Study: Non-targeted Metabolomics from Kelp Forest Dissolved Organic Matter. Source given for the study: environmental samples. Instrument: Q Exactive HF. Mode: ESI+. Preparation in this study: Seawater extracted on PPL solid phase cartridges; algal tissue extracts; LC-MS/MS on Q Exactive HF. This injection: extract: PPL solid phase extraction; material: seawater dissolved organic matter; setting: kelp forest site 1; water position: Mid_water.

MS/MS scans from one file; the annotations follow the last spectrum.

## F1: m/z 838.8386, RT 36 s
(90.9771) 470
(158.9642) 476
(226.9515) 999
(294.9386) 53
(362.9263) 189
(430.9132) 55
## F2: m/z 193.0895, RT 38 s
(57.0342) 298 <C3H5O+>
(61.0291) 113 <C2H5O2+>
(71.0134) 71 <C3H3O2+>
(71.0498) 291 <C4H7O+>
(99.0445) 80 <C5H7O2+>
(103.0394) 247 <C4H7O3+>
(113.0600) 92 <C6H9O2+>
(131.0704) 999 <C6H11O3+>
## F3: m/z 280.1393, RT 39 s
(60.0451) 174 <C2H6NO+>
(70.0657) 122 <C4H8N+>
(74.0608) 207 <C3H8NO+>
(82.0655) 154 <C5H8N+>
(84.0451) 165 <C4H6NO+>
(85.0289) 117 <C4H5O2+>
(86.0607) 160 <C4H8NO+>
(98.0605) 130 <C5H8NO+>
(102.0555) 155 <C4H8NO2+>
(104.0709) 198 <C4H10NO2+>
(110.0604) 198 <C6H8NO+>
(114.0554) 122 <C5H8NO2+>
(116.0710) 122 <C5H10NO2+>
(118.0502) 111 <C4H8NO3+>
(124.0759) 130 <C7H10NO+>
(126.0551) 346 <C6H8NO2+>
(128.0706) 147 <C6H10NO2+>
(134.0604) 196 <C8H8NO+>
(146.0812) 180 <C6H12NO3+>
(152.0709) 269 <C8H10NO2+>
(168.0652) 148 <C8H10NO3+>
(170.0809) 230 <C8H12NO3+>
(194.0811) 189 <C10H12NO3+>
(206.1167) 167
(212.0918) 218 <C10H14NO4+>
(220.1346) 118
(230.1016) 544
(248.1126) 999 <C10H18NO6+>
## F4: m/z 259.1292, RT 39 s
(70.0657) 21 <C4H8N+>
(74.0971) 15 <C4H12N+>
(86.0606) 14 <C4H8NO+>
(130.0865) 16 <C6H12NO2+>
(151.0866) 24 <C8H11N2O+>
(163.0864) 15 <C9H11N2O+>
(170.0811) 20 <C8H12NO3+>
(184.0843) 254 <C8H12N2O3+•>
(185.0921) 62 <C8H13N2O3+>
(199.1078) 25 <C9H15N2O3+>
(208.0847) 15
(211.1077) 16 <C10H15N2O3+>
(212.0791) 55 <C9H12N2O4+•>
(213.0870) 122 <C9H13N2O4+>
(223.1077) 63 <C11H15N2O3+>
(241.1181) 17 <C11H17N2O4+>
(244.1054) 348 <C10H16N2O5+•>
(259.1288) 999 <precursor>
## F5: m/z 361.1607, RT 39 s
(152.0704) 22 <C8H10NO2+>
(184.0843) 59 <C8H12N2O3+•>
(213.0868) 34 <C9H13N2O4+>
(233.0920) 19 <C12H13N2O3+>
(237.0869) 32
(244.1055) 63 <C10H16N2O5+•>
(251.1026) 19 <C12H15N2O4+>
(255.0972) 28 <C11H15N2O5+>
(268.1054) 87 <C12H16N2O5+•>
(269.1130) 415 <C12H17N2O5+>
(286.1162) 22
(287.1235) 30 <C12H19N2O6+>
(293.1132) 32 <C14H17N2O5+>
(296.1002) 108 <C13H16N2O6+•>
(297.1084) 34 <C13H17N2O6+>
(315.1182) 44 <C13H19N2O7+>
(328.1263) 143 <C14H20N2O7+•>
(331.1501) 30 <C14H23N2O7+>
(346.1369) 87 <C14H22N2O8+•>
(361.1601) 999 <precursor>
## F6: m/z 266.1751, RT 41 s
(57.0342) 111 <C3H5O+>
(60.0817) 20 <C3H10N+>
(73.0290) 131 <C3H5O2+>
(75.0448) 45 <C3H7O2+>
(101.0609) 63
(103.0394) 168 <C4H7O3+>
(104.1082) 26
(164.0710) 18 <C9H10NO2+>
(192.1390) 34 <C12H18NO+>
(206.1188) 27 <C12H16NO2+>
(206.1544) 20 <C13H20NO+>
(222.1321) 27
(248.1301) 53
(248.1658) 44 <C15H22NO2+>
(266.1751) 999 <precursor>
## F7: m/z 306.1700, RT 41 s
(58.0659) 18 <C3H8N+>
(62.9017) 19
(80.9043) 18
(84.0809) 21 <C5H10N+>
(96.0811) 71 <C6H10N+>
(99.9468) 17
(111.0448) 19 <C6H7O2+>
(130.0863) 23 <C6H12NO2+>
(138.0546) 18 <C7H8NO2+>
(176.1068) 19 <C11H14NO+>
(220.1448) 48
(246.1487) 58 <C15H20NO2+>
(274.1449) 89 <C16H20NO3+>
(288.1594) 24 <C17H22NO3+>
(303.3236) 25
(306.1704) 999 <precursor>
## F8: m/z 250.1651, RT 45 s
(55.0185) 34 <C3H3O+>
(57.0342) 39 <C3H5O+>
(60.0815) 33 <C3H10N+>
(69.0340) 24 <C4H5O+>
(75.0445) 37 <C3H7O2+>
(84.0450) 22 <C4H6NO+>
(85.0289) 39 <C4H5O2+>
(87.0446) 165 <C4H7O2+>
(97.0291) 25 <C5H5O2+>
(103.0397) 22 <C4H7O3+>
(117.0550) 23 <C5H9O3+>
(126.0548) 26 <C6H8NO2+>
(141.0549) 21
(142.0974) 20
(158.0810) 21
(158.1178) 57 <C8H16NO2+>
(159.0654) 41
(218.1384) 20 <C10H20NO4+>
(232.1328) 20
(250.1653) 999 <precursor>
## F9: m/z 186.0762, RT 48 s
(60.0451) 97 <C2H6NO+>
(80.0500) 45 <C5H6N+>
(81.0341) 64 <C5H5O+>
(84.0450) 94 <C4H6NO+>
(96.0448) 239 <C5H6NO+>
(97.0289) 107 <C5H5O2+>
(98.0605) 241 <C5H8NO+>
(99.0444) 42 <C5H7O2+>
(109.0287) 82 <C6H5O2+>
(126.0551) 408 <C6H8NO2+>
(127.0392) 58 <C6H7O3+>
(138.0550) 999 <C7H8NO2+>
(144.0656) 621 <C6H10NO3+>
(144.9583) 83
(162.9684) 62
(168.0656) 108 <C8H10NO3+>
(186.0760) 152 <precursor>
## F10: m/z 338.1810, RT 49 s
(58.0659) 494 <C3H8N+>
(70.0657) 90 <C4H8N+>
(71.0497) 63 <C4H7O+>
(74.0607) 756 <C3H8NO+>
(83.0495) 69 <C5H7O+>
(84.0813) 76 <C5H10N+>
(85.0290) 102 <C4H5O2+>
(86.0607) 109 <C4H8NO+>
(87.0446) 152 <C4H7O2+>
(88.0763) 227 <C4H10NO+>
(98.0605) 312 <C5H8NO+>
(100.0760) 110 <C5H10NO+>
(101.0600) 72 <C5H9O2+>
(102.0554) 205 <C4H8NO2+>
(112.0760) 139 <C6H10NO+>
(116.0709) 159 <C5H10NO2+>
(118.0864) 526 <C5H12NO2+>
(130.0864) 419 <C6H12NO2+>
(142.0864) 138 <C7H12NO2+>
(144.1019) 357 <C7H14NO2+>
(146.0810) 66 <C6H12NO3+>
(160.0968) 999 <C7H14NO3+>
(174.1125) 83 <C8H16NO3+>
(204.1230) 124 <C9H18NO4+>
(288.1439) 136 <C13H22NO6+>
(306.1545) 611 <C13H24NO7+>
(320.1705) 104 <C14H26NO7+>
(338.1831) 476 <precursor>
## F11: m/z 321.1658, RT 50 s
(60.0449) 195 <C2H6NO+>
(74.0605) 122 <C3H8NO+>
(84.0448) 187 <C4H6NO+>
(86.0605) 141 <C4H8NO+>
(125.0710) 561 <C6H9N2O+>
(126.0545) 155 <C6H8NO2+>
(128.0705) 168 <C6H10NO2+>
(134.0599) 256 <C8H8NO+>
(135.0439) 387 <C8H7O2+>
(135.0552) 230 <C7H7N2O+>
(138.0547) 303 <C7H8NO2+>
(152.0703) 328 <C8H10NO2+>
(161.0712) 351 <C9H9N2O+>
(162.0546) 171 <C9H8NO2+>
(167.0824) 231 <C8H11N2O2+>
(176.0708) 209 <C10H10NO2+>
(177.0661) 407
(179.0817) 127
(193.0972) 964 <C10H13N2O2+>
(194.0810) 524 <C10H12NO3+>
(195.0642) 333
(203.0817) 294 <C11H11N2O2+>
(209.0927) 218 <C10H13N2O3+>
(221.0917) 121 <C11H13N2O3+>
(235.1076) 999 <C12H15N2O3+>
(253.1181) 460 <C12H17N2O4+>
(271.1281) 258
(289.1415) 272
## F12: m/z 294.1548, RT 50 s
(57.0343) 90 <C3H5O+>
(58.0658) 170 <C3H8N+>
(74.0606) 213 <C3H8NO+>
(74.0972) 217 <C4H12N+>
(82.0655) 149 <C5H8N+>
(84.0448) 108 <C4H6NO+>
(86.0606) 100 <C4H8NO+>
(104.0711) 132 <C4H10NO2+>
(110.0602) 92 <C6H8NO+>
(111.0442) 105 <C6H7O2+>
(116.0710) 104 <C5H10NO2+>
(124.0758) 192 <C7H10NO+>
(134.0600) 426 <C8H8NO+>
(138.0548) 101 <C7H8NO2+>
(139.0392) 175 <C7H7O3+>
(140.0705) 96 <C7H10NO2+>
(142.0855) 110 <C7H12NO2+>
(144.0654) 139 <C6H10NO3+>
(152.0705) 169 <C8H10NO2+>
(160.0971) 141 <C7H14NO3+>
(166.0864) 128 <C9H12NO2+>
(169.0493) 199
(184.0969) 203 <C9H14NO3+>
(194.0807) 130 <C10H12NO3+>
(212.0921) 263 <C10H14NO4+>
(226.1077) 182 <C11H16NO4+>
(244.1185) 481 <C11H18NO5+>
(262.1281) 999 <C11H20NO6+>
## F13: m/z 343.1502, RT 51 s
(110.0603) 27 <C6H8NO+>
(138.0549) 44 <C7H8NO2+>
(193.0969) 61 <C10H13N2O2+>
(196.0607) 26 <C9H10NO4+>
(208.0959) 19
(219.0758) 27
(225.1246) 34 <C11H17N2O3+>
(233.0917) 32 <C12H13N2O3+>
(237.0881) 34 <C11H13N2O4+>
(246.9364) 19
(247.1074) 31 <C13H15N2O3+>
(249.1227) 24
(251.1035) 38 <C12H15N2O4+>
(253.1182) 65 <C12H17N2O4+>
(255.0976) 107 <C11H15N2O5+>
(265.1157) 23
(282.1214) 112 <C13H18N2O5+•>
(283.1288) 109 <C13H19N2O5+>
(284.1393) 34
(293.1129) 80 <C14H17N2O5+>
(297.1079) 180 <C13H17N2O6+>
(297.1446) 127 <C14H21N2O5+>
(297.1764) 21
(310.1151) 99
(311.1244) 32 <C14H19N2O6+>
(316.0487) 19
(328.1253) 105
(343.1499) 999 <precursor>
## F14: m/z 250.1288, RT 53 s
(60.0451) 246 <C2H6NO+>
(72.0451) 144 <C3H6NO+>
(75.0448) 120 <C3H7O2+>
(83.0499) 122 <C5H7O+>
(84.0449) 583 <C4H6NO+>
(85.0290) 216 <C4H5O2+>
(86.0608) 150 <C4H8NO+>
(87.0447) 141 <C4H7O2+>
(90.0557) 205 <C3H8NO2+>
(96.0447) 225 <C5H6NO+>
(97.0290) 102 <C5H5O2+>
(98.0606) 433 <C5H8NO+>
(111.0445) 239 <C6H7O2+>
(126.0550) 999 <C6H8NO2+>
(128.0711) 246 <C6H10NO2+>
(129.0551) 236 <C6H9O3+>
(130.0864) 134 <C6H12NO2+>
(138.0551) 748 <C7H8NO2+>
(140.0711) 204 <C7H10NO2+>
(144.0657) 733 <C6H10NO3+>
(146.0811) 147 <C6H12NO3+>
(158.0815) 421 <C7H12NO3+>
(160.0974) 139 <C7H14NO3+>
(168.0659) 210 <C8H10NO3+>
(186.0764) 210 <C8H12NO4+>
(200.0918) 107 <C9H14NO4+>
(218.1024) 206 <C9H16NO5+>
(232.1342) 181
## F15: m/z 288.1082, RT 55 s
(60.0451) 98 <C2H6NO+>
(84.0450) 73 <C4H6NO+>
(96.0447) 61 <C5H6NO+>
(97.0289) 59 <C5H5O2+>
(103.0391) 61 <C4H7O3+>
(108.0447) 89 <C6H6NO+>
(110.0604) 94 <C6H8NO+>
(120.0448) 119 <C7H6NO+>
(121.0287) 999 <C7H5O2+>
(122.0603) 74 <C7H8NO+>
(123.0444) 68 <C7H7O2+>
(126.0551) 160 <C6H8NO2+>
(130.0863) 113
(136.0394) 100 <C7H6NO2+>
(138.0555) 153 <C7H8NO2+>
(150.0549) 152 <C8H8NO2+>
(151.0388) 133 <C8H7O3+>
(153.0547) 62
(165.0557) 118 <C9H9O3+>
(168.0659) 169 <C8H10NO3+>
(178.0502) 117 <C9H8NO3+>
(181.0499) 246 <C9H9O4+>
(186.0765) 82 <C8H12NO4+>
(193.0491) 65 <C10H9O4+>
(196.0607) 58 <C9H10NO4+>
(197.0447) 73 <C9H9O5+>
(210.0764) 103 <C10H12NO4+>
(211.0595) 74 <C10H11O5+>
## F16: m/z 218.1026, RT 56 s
(67.0549) 175 <C5H7+>
(69.0345) 132 <C4H5O+>
(75.0447) 158 <C3H7O2+>
(83.0497) 156 <C5H7O+>
(84.0450) 999 <C4H6NO+>
(85.0290) 238 <C4H5O2+>
(85.0653) 293 <C5H9O+>
(96.0448) 202 <C5H6NO+>
(97.0290) 135 <C5H5O2+>
(98.0604) 420 <C5H8NO+>
(108.0448) 138 <C6H6NO+>
(109.0287) 132 <C6H5O2+>
(111.0444) 214 <C6H7O2+>
(126.0551) 966 <C6H8NO2+>
(127.0753) 301 <C7H11O2+>
(128.0709) 209 <C6H10NO2+>
(138.0551) 917 <C7H8NO2+>
(140.0702) 299 <C7H10NO2+>
(141.0547) 149 <C7H9O3+>
(144.0656) 252 <C6H10NO3+>
(158.0814) 412 <C7H12NO3+>
(166.9456) 231
(168.0654) 144 <C8H10NO3+>
(182.0814) 300 <C9H12NO3+>
(184.9562) 240
(194.9422) 492
(200.0915) 201 <C9H14NO4+>
(212.9510) 309
## F17: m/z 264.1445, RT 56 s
(58.0659) 257 <C3H8N+>
(60.0450) 123 <C2H6NO+>
(70.0659) 85 <C4H8N+>
(72.0449) 166 <C3H6NO+>
(74.0608) 242 <C3H8NO+>
(83.0497) 751 <C5H7O+>
(84.0450) 232 <C4H6NO+>
(85.0290) 655 <C4H5O2+>
(86.0606) 246 <C4H8NO+>
(87.0442) 148 <C4H7O2+>
(97.0290) 171 <C5H5O2+>
(98.0603) 123 <C5H8NO+>
(99.0452) 86 <C5H7O2+>
(104.0710) 744 <C4H10NO2+>
(110.0607) 227 <C6H8NO+>
(111.0443) 999 <C6H7O2+>
(114.0552) 86 <C5H8NO2+>
(115.0391) 100 <C5H7O3+>
(126.0554) 336 <C6H8NO2+>
(128.0706) 335 <C6H10NO2+>
(129.0547) 752 <C6H9O3+>
(142.0865) 91 <C7H12NO2+>
(146.0811) 224 <C6H12NO3+>
(196.0972) 143 <C10H14NO3+>
(214.1070) 180 <C10H16NO4+>
(220.1330) 91
(232.1180) 466 <C10H18NO5+>
(246.1133) 168
## F18: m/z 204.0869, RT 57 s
(60.0451) 110 <C2H6NO+>
(61.0292) 47 <C2H5O2+>
(69.0341) 59 <C4H5O+>
(70.0657) 43 <C4H8N+>
(72.0450) 44 <C3H6NO+>
(81.0338) 42 <C5H5O+>
(83.0497) 73 <C5H7O+>
(84.0450) 481 <C4H6NO+>
(86.0605) 59 <C4H8NO+>
(96.0448) 162 <C5H6NO+>
(97.0289) 104 <C5H5O2+>
(98.0606) 208 <C5H8NO+>
(109.0287) 47 <C6H5O2+>
(110.0604) 45 <C6H8NO+>
(111.0441) 67 <C6H7O2+>
(126.0552) 699 <C6H8NO2+>
(127.0390) 49 <C6H7O3+>
(127.0754) 43 <C7H11O2+>
(128.0705) 55 <C6H10NO2+>
(138.0551) 999 <C7H8NO2+>
(144.0656) 466 <C6H10NO3+>
(149.9611) 49
(168.0655) 124 <C8H10NO3+>
(186.0755) 101 <C8H12NO4+>
(204.0849) 70 <precursor>
## F19: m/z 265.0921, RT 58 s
(55.0187) 201 <C3H3O+>
(61.0293) 164 <C2H5O2+>
(69.0341) 292 <C4H5O+>
(73.0293) 127 <C3H5O2+>
(81.0340) 252 <C5H5O+>
(85.0290) 463 <C4H5O2+>
(87.0446) 709 <C4H7O2+>
(95.0133) 165 <C5H3O2+>
(97.0289) 518 <C5H5O2+>
(99.0446) 189 <C5H7O2+>
(103.0392) 452 <C4H7O3+>
(104.9686) 264
(109.0290) 141 <C6H5O2+>
(111.0445) 208 <C6H7O2+>
(115.0393) 629 <C5H7O3+>
(121.0286) 141 <C7H5O2+>
(123.0446) 193 <C7H7O2+>
(125.0238) 216 <C6H5O3+>
(127.0392) 999 <C6H7O3+>
(139.0389) 347 <C7H7O3+>
(151.0394) 277 <C8H7O3+>
(157.0503) 205 <C7H9O4+>
(169.0500) 252 <C8H9O4+>
(205.0978) 240
(221.1290) 135
(221.8372) 139
(229.0712) 260 <C10H13O6+>
(247.1092) 138
## F20: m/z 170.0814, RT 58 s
(55.0550) 88 <C4H7+>
(56.0502) 59 <C3H6N+>
(60.0451) 213 <C2H6NO+>
(82.0657) 250 <C5H8N+>
(83.0497) 999 <C5H7O+>
(84.0450) 901 <C4H6NO+>
(84.0814) 58 <C5H10N+>
(86.0606) 240 <C4H8NO+>
(92.0502) 51 <C6H6N+>
(93.0578) 52
(96.0813) 133 <C6H10N+>
(98.0605) 165 <C5H8NO+>
(100.0760) 78 <C5H10NO+>
(110.0604) 399 <C6H8NO+>
(110.0969) 67
(111.0444) 738 <C6H7O2+>
(124.0759) 52 <C7H10NO+>
(126.0552) 131 <C6H8NO2+>
(128.0708) 958 <C6H10NO2+>
(128.9510) 88
(138.0916) 82
(146.9615) 48
(152.0706) 106 <C8H10NO2+>
(170.0808) 125 <precursor>

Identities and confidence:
F1 (838.8386): Not annotated.
F2 (193.0895): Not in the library, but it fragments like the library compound (C[S+](C)CCC(O)CC(=O)[O-]) offset by +14.0157 = +CH2. So [M+H]+ of C8H16O3S. Likely change: one more CH2 (methylated form or homolog). The scaffold is a hypothesis.
F3 (280.1393): C11H22NO7+; most likely C11H21NO7 as [M+H]+. No structure assigned. Class: Organooxygen compounds.
F4 (259.1292): C11H19N2O5+; most likely C11H18N2O5 as [M+H]+. No structure assigned. Confidence 0.99.
Candidates for C11H18N2O5 [M+H]+, with the chance of each: aplysiapalythine C, CN=C1CC(O)(CO)CC(NCC(=O)O)=C1OC, p=0.29; COC1=C(NC=C(O)CO)CC(O)(CO)CC1=N (in silico), p=0.06; other, p=0.65
F5 (361.1607): C15H25N2O8+; most likely C15H24N2O8 as [M+H]+. No structure assigned. Confidence 0.97.
F6 (266.1751): The ion is C15H24NO3+.
F7 (306.1700): The ion is C17H24NO4+. Confidence 0.95.
F8 (250.1651): The ion is C11H24NO5+. Confidence 0.97.
F9 (186.0762): The ion is C8H12NO4+. Class: Organooxygen compounds. May be an in-source fragment. Confidence 1.00.
F10 (338.1810): C14H28NO8+; most likely C14H27NO8 as [M+H]+. No structure assigned. Class: Organooxygen compounds. Confidence 0.95.
F11 (321.1658): C13H25N2O7+; most likely C13H24N2O7 as [M+H]+. No structure assigned.
F12 (294.1548): C12H24NO7+; most likely C12H23NO7 as [M+H]+. No structure assigned. Class: Organooxygen compounds. Confidence 0.94.
F13 (343.1502): C15H23N2O7+; most likely C15H22N2O7 as [M+H]+. No structure assigned. Class: Carboxylic acids and derivatives. Confidence 0.97.
F14 (250.1288): C10H20NO6+; most likely C10H19NO6 as [M+H]+. No structure assigned. Class: Organooxygen compounds. Confidence 0.94.
F15 (288.1082): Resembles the [M+H-2H2O]+ spectrum of N-acetylneuraminate (CC(O)=NC1C(O)CC(O)(C(=O)O)OC1C(O)C(O)CO, m/z 274.0921); the precursor differs by +CH2. That gives C12H18NO7+. Most simply one more CH2 (methylated form or homolog), position undetermined. The formula is firmer than the structure.
F16 (218.1026): The ion is C9H16NO5+. May be an in-source fragment. Confidence 0.97.
F17 (264.1445): The ion is C11H22NO6+.
F18 (204.0869): The ion is C8H14NO5+. Class: Organooxygen compounds.
F19 (265.0921): The ion is C10H17O8+. Confidence 1.00.
F20 (170.0814): The ion is C8H12NO3+. May be an in-source fragment. Confidence 1.00.
